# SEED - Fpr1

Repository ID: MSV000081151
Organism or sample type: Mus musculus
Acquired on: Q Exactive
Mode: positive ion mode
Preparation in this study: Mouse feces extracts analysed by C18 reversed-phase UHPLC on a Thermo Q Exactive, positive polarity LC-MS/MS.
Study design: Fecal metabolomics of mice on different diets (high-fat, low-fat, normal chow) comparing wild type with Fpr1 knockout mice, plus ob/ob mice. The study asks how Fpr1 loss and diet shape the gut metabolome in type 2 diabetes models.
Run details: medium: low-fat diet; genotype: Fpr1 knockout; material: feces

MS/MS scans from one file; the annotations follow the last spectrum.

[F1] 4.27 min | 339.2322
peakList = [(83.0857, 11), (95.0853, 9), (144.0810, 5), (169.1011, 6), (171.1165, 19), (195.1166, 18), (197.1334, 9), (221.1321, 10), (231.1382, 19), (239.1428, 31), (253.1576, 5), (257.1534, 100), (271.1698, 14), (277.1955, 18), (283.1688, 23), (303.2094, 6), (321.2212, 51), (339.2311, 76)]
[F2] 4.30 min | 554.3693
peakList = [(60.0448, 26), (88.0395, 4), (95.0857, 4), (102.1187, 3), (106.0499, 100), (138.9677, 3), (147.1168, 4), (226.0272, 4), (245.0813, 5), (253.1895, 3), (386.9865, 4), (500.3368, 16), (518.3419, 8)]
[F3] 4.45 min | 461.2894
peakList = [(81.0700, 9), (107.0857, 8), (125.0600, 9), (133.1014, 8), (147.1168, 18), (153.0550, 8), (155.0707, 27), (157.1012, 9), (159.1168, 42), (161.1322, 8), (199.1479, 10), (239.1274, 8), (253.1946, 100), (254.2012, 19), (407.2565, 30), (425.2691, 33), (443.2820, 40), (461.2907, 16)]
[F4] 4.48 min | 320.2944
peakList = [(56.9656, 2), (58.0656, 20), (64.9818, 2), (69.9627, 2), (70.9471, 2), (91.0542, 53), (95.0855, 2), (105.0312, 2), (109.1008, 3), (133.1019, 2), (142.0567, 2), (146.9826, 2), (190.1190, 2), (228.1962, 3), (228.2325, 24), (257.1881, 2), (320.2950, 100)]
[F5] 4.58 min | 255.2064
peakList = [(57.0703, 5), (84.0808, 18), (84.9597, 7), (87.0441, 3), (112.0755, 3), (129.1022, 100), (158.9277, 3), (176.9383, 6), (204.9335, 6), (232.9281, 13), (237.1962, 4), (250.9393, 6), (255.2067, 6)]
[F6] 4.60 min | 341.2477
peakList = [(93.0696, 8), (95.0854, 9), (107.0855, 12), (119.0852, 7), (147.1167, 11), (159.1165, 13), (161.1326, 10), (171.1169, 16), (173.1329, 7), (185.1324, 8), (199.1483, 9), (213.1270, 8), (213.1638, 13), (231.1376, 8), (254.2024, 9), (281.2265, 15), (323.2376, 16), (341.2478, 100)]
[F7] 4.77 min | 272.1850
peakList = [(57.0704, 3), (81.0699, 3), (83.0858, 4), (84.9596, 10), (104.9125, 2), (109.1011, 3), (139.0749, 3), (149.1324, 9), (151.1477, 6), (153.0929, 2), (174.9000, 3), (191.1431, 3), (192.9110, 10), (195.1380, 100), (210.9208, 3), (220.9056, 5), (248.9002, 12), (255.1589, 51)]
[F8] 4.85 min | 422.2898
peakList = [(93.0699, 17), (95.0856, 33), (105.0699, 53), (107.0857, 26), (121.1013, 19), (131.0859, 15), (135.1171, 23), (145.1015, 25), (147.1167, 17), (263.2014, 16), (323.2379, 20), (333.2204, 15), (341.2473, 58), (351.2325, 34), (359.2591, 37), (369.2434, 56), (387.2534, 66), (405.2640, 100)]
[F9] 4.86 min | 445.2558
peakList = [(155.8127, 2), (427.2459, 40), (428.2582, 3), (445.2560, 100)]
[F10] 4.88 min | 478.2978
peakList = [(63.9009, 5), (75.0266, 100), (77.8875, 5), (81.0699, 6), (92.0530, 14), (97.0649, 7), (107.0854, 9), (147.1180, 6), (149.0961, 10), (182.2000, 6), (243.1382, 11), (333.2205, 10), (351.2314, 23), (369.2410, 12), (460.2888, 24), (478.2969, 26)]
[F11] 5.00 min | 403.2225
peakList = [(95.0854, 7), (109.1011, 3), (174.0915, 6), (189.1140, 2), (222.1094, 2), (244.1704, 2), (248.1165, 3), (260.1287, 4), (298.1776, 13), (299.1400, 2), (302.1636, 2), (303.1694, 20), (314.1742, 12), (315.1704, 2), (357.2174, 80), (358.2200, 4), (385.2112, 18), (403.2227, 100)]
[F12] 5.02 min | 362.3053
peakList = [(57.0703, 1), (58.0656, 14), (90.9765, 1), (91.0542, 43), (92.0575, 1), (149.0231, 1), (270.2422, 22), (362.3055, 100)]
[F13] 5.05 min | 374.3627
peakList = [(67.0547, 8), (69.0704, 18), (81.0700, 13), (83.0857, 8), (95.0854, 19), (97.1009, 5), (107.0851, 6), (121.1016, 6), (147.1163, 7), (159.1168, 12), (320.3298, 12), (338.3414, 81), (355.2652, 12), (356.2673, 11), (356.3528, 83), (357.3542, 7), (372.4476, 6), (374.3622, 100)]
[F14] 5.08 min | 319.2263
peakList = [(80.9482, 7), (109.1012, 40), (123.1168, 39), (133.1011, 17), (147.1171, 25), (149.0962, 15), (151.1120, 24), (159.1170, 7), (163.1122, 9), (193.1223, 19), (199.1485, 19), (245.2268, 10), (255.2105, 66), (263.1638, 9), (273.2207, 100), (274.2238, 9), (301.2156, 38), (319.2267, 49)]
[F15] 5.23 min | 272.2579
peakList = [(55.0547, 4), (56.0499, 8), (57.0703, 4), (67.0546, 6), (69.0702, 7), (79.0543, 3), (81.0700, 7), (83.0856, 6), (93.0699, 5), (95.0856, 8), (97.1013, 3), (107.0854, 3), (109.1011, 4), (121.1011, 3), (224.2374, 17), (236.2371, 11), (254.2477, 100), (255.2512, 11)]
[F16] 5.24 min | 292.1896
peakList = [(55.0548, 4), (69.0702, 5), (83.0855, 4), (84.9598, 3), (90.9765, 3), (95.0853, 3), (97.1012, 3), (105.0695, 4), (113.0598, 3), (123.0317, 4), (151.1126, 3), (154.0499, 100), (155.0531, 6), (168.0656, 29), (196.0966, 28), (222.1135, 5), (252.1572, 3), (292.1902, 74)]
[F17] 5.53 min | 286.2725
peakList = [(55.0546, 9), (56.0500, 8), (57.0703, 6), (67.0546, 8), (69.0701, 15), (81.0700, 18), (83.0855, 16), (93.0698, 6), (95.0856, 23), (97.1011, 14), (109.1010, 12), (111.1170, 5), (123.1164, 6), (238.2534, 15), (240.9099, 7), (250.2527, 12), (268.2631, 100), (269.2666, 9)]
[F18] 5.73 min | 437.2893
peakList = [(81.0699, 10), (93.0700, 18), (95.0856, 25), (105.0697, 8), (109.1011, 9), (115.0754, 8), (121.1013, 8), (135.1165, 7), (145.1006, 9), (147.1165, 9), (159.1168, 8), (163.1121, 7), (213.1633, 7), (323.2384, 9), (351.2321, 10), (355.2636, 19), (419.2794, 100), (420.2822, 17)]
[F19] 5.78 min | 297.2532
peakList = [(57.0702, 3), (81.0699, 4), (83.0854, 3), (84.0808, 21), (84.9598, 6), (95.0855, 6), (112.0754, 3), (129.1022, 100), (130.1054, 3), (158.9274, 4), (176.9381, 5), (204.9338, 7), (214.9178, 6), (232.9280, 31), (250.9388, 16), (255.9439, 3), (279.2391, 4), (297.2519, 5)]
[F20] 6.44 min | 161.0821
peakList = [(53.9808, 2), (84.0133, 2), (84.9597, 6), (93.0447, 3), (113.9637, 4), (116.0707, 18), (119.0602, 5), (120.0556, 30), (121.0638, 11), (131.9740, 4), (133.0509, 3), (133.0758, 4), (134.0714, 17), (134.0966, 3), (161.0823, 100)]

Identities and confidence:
F1 (339.2322): Best ion formula, uncertain: C23H31O2+.
Annotated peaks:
  83.0857 C6H11+
  95.0853 C7H11+
  169.1011 C13H13+
  171.1165 C13H15+
  195.1166 C15H15+
  197.1334 C15H17+
  221.1321 C17H17+
  231.1382 C15H19O2+
  239.1428 C17H19O+
  253.1576 C18H21O+ (C5H10O lost)
  257.1534 C17H21O2+ (C6H10 lost)
  271.1698 C18H23O2+ (C5H8 lost)
  277.1955 C21H25+ (C2H6O2 lost)
  283.1688 C19H23O2+ (C4H8 lost)
  303.2094 C23H27+ (2 H2O lost)
  321.2212 C23H29O+ (H2O lost)
  339.2311 precursor
F2 (554.3693): Likely formula C30H51NO8 ([M+H]+, ion C30H52NO8+). Estimated probability 0.92.
Annotated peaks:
  60.0448 C2H6NO+
  106.0499 C3H8NO3+
  245.0813 C14H13O4+
  500.3368 C30H46NO5+ (3 H2O lost)
F3 (461.2894): Composition C27H41O6+; not identified further. Likely class: Steroids and steroid derivatives. Estimated probability 0.99.
Annotated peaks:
  81.0700 C6H9+
  107.0857 C8H11+
  125.0600 C7H9O2+
  133.1014 C10H13+
  147.1168 C11H15+
  153.0550 C8H9O3+
  155.0707 C8H11O3+
  157.1012 C12H13+
  159.1168 C12H15+
  161.1322 C12H17+
  199.1479 C15H19+
  239.1274 C13H19O4+
  253.1946 C19H25+
  407.2565 C27H35O3+ (3 H2O lost)
  425.2691 C27H37O4+ (2 H2O lost)
  461.2907 precursor
F4 (320.2944): Likely formula C21H38NO ([M]+, ion C21H38NO+). Estimated probability 0.92.
Annotated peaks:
  58.0656 C3H8N+
  91.0542 C7H7+
  95.0855 C7H11+
  109.1008 C8H13+
  228.2325 C14H30NO+ (C7H8 lost)
  320.2950 precursor
Structure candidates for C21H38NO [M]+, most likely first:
  benzyl-(12-hydroxydodecyl)-dimethylazanium, C[N+](C)(CCCCCCCCCCCCO)Cc1ccccc1: 48%
  benzyl-(2-hydroxydodecyl)-dimethylazanium, CCCCCCCCCCC(O)C[N+](C)(C)Cc1ccccc1: 12%
  benzyl-(11-hydroxydodecyl)-dimethylazanium, CC(O)CCCCCCCCCC[N+](C)(C)Cc1ccccc1: 10%
  other: 30%
F5 (255.2064): Composition C14H27N2O2+; not identified further. Estimated probability 0.99.
Annotated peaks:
  57.0703 C4H9+
  84.0808 C5H10N+
  129.1022 C6H13N2O+
  255.2067 precursor
F6 (341.2477): Composition C23H33O2+; not identified further.
Annotated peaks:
  93.0696 C7H9+
  95.0854 C7H11+
  107.0855 C8H11+
  119.0852 C9H11+
  147.1167 C11H15+
  159.1165 C12H15+
  161.1326 C12H17+
  171.1169 C13H15+
  173.1329 C13H17+
  185.1324 C14H17+
  199.1483 C15H19+
  213.1270 C15H17O+
  213.1638 C16H21+
  231.1376 C15H19O2+
  254.2024 C19H26+•
  281.2265 C21H29+ (C2H4O2 lost)
  323.2376 C23H31O+ (H2O lost)
  341.2478 precursor
F7 (272.1850): Likely formula C14H22O4 ([M+NH4]+, ion C14H26NO4+). Estimated probability 0.97.
Annotated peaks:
  149.1324 C11H17+
  151.1477 C11H19+
  195.1380 C12H19O2+ (C2H7NO2 lost)
  255.1589 C14H23O4+ (NH3 lost)
F8 (422.2898): Likely formula C24H36O5 ([M+NH4]+, ion C24H40NO5+). Estimated probability 0.97.
Annotated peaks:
  93.0699 C7H9+
  95.0856 C7H11+
  105.0699 C8H9+
  107.0857 C8H11+
  121.1013 C9H13+
  131.0859 C10H11+
  135.1171 C10H15+
  145.1015 C11H13+
  147.1167 C11H15+
  263.2014 C17H27O2+
  323.2379 C23H31O+ (CH9NO4 lost)
  333.2204 C24H29O+ (H11NO4 lost)
  341.2473 C23H33O2+ (CH7NO3 lost)
  351.2325 C24H31O2+ (H9NO3 lost)
  359.2591 C23H35O3+ (CH5NO2 lost)
  369.2434 C24H33O3+ (2 H2O + NH3 lost)
  387.2534 C24H35O4+ (H2O + NH3 lost)
  405.2640 C24H37O5+ (NH3 lost)
F9 (445.2558): Composition C24H38NaO6+; not identified further.
Annotated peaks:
  427.2459 C24H36NaO5+ (H2O lost)
  445.2560 precursor
F10 (478.2978): Composition C27H44NO4S+; not identified further. Likely class: Steroids and steroid derivatives. Estimated probability 0.96.
Annotated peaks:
  75.0266 C3H7S+
  81.0699 C6H9+
  92.0530 C3H10NS+
  97.0649 C6H9O+
  107.0854 C8H11+
  149.0961 C10H13O+
  243.1382 C16H19O2+
  333.2205 C24H29O+
  351.2314 C24H31O2+
  369.2410 C24H33O3+
  460.2888 C27H42NO3S+ (H2O lost)
  478.2969 precursor
F11 (403.2225): Likely formula C22H30N2O5 ([M+H]+, ion C22H31N2O5+).
Annotated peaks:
  95.0854 C7H11+
  109.1011 C8H13+
  174.0915 C11H12NO+
  260.1287 C15H18NO3+
  298.1776 C16H26O5+•
  303.1694 C17H23N2O3+
  314.1742 C19H24NO3+ (C3H7NO2 lost)
  357.2174 C21H29N2O3+ (CH2O2 lost)
  385.2112 C22H29N2O4+ (H2O lost)
  403.2227 precursor
F12 (362.3053): Composition C23H40NO2+; not identified further. Likely class: Benzene and substituted derivatives. Estimated probability 1.00.
Annotated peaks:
  58.0656 C3H8N+
  91.0542 C7H7+
  270.2422 C16H32NO2+ (C7H8 lost)
  362.3055 precursor
F13 (374.3627): Likely formula C22H47NO3 ([M+H]+, ion C22H48NO3+). Estimated probability 0.96.
Annotated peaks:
  67.0547 C5H7+
  69.0704 C5H9+
  81.0700 C6H9+
  83.0857 C6H11+
  95.0854 C7H11+
  97.1009 C7H13+
  107.0851 C8H11+
  121.1016 C9H13+
  147.1163 C11H15+
  320.3298 C22H42N+ (3 H2O lost)
  338.3414 C22H44NO+ (2 H2O lost)
  356.3528 C22H46NO2+ (H2O lost)
  374.3622 precursor
F14 (319.2263): Level 3: related to the [M+H-H2O]+ ion of 7-hydroxy-1,4a-dimethyl-9-oxo-7-propan-2-yl-2,3,4,4b,5,6,10,10a-octahydrophenanthrene-1-carboxylic acid, CC(C)C1(O)C=C2C(=O)CC3C(C)(C(=O)O)CCCC3(C)C2CC1, with +H2 (+2.0157 Da). (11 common, 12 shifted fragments) That gives C20H31O3+. The link is tentative.
Annotated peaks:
  109.1012 C8H13+
  123.1168 C9H15+
  133.1011 C10H13+
  147.1171 C11H15+
  149.0962 C10H13O+
  151.1120 C10H15O+
  159.1170 C12H15+
  163.1122 C11H15O+
  199.1485 C15H19+
  245.2268 C18H29+ (C2H2O3 lost)
  255.2105 C19H27+ (CH2O2 + H2O lost)
  263.1638 C16H23O3+ (C4H8 lost)
  273.2207 C19H29O+ (CH2O2 lost)
  301.2156 C20H29O2+ (H2O lost)
  319.2267 precursor
F15 (272.2579): Level 3: related to SPB 17:1;O2, with -CH2 (-14.0157 Da). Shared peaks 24, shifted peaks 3. That gives C16H33NO2 ([M+H]+). Likely change: one CH2 fewer (demethylated form or lower homolog). The link is tentative.
Annotated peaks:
  55.0547 C4H7+
  56.0499 C3H6N+
  57.0703 C4H9+
  67.0546 C5H7+
  69.0702 C5H9+
  79.0543 C6H7+
  81.0700 C6H9+
  83.0856 C6H11+
  93.0699 C7H9+
  95.0856 C7H11+
  97.1013 C7H13+
  107.0854 C8H11+
  109.1011 C8H13+
  121.1011 C9H13+
  224.2374 C15H30N+ (CH4O2 lost)
  236.2371 C16H30N+ (2 H2O lost)
  254.2477 C16H32NO+ (H2O lost)
F16 (292.1896): Likely formula C17H25NO3 ([M+H]+, ion C17H26NO3+).
Annotated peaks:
  69.0702 C5H9+
  83.0855 C6H11+
  154.0499 C7H8NO3+
  168.0656 C8H10NO3+
  196.0966 C10H14NO3+ (C7H12 lost)
  292.1902 precursor
Structure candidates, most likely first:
  Fusaricide, CCC1Oc2ccn(O)c(=O)c2C2C(C)CC(C)CC12C as [M+H]+: 35%
  Chromenopyridin A, COn1ccc2c(c1=O)C1C(C)CC(C)CC1(C)C(C)O2 as [M+H]+: 8%
  COn1ccc(O)c(C2C(C)CC(C)CC(C)(O)C2C)c1=O as [M+H-H2O]+: 4%
  other: 53%
F17 (286.2725): Likely formula C17H35NO2 ([M+H]+, ion C17H36NO2+).
Annotated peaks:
  55.0546 C4H7+
  56.0500 C3H6N+
  57.0703 C4H9+
  67.0546 C5H7+
  69.0701 C5H9+
  81.0700 C6H9+
  83.0855 C6H11+
  93.0698 C7H9+
  95.0856 C7H11+
  97.1011 C7H13+
  109.1010 C8H13+
  111.1170 C8H15+
  123.1164 C9H15+
  238.2534 C16H32N+ (CH4O2 lost)
  250.2527 C17H32N+ (2 H2O lost)
  268.2631 C17H34NO+ (H2O lost)
F18 (437.2893): Likely formula C25H40O6 ([M+H]+, ion C25H41O6+).
Annotated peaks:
  81.0699 C6H9+
  93.0700 C7H9+
  95.0856 C7H11+
  105.0697 C8H9+
  109.1011 C8H13+
  115.0754 C6H11O2+
  121.1013 C9H13+
  135.1165 C10H15+
  145.1006 C11H13+
  147.1165 C11H15+
  159.1168 C12H15+
  163.1121 C11H15O+
  213.1633 C16H21+
  351.2321 C24H31O2+ (CH10O4 lost)
  355.2636 C24H35O2+ (CH6O4 lost)
  419.2794 C25H39O5+ (H2O lost)
F19 (297.2532): Composition C17H33N2O2+; not identified further. Likely class: Carboxylic acids and derivatives. Estimated probability 0.98.
Annotated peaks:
  84.0808 C5H10N+
  95.0855 C7H11+
  129.1022 C6H13N2O+
  297.2519 precursor
Structure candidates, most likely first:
  Lys-C11:0, CCCCCCCCCCC(=O)NC(CCCCN)C(=O)O as [M+H-H2O]+ (in silico): 13%
  N-[(3S)-2-oxoazepan-3-yl]undecanamide, CCCCCCCCCCC(=O)NC1CCCCNC1=O as [M+H]+: 8%
  other: 79%
F20 (161.0821): Composition C8H9N4+; not identified further.
Annotated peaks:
  93.0447 C5H5N2+ (C3H4N2 lost)
  119.0602 C7H7N2+ (CH2N2 lost)
  120.0556 C6H6N3+ (C2H3N lost)
  121.0638 C6H7N3+•
  133.0509 C6H5N4+ (C2H4 lost)
  134.0714 C7H8N3+ (HCN lost)
  161.0823 precursor
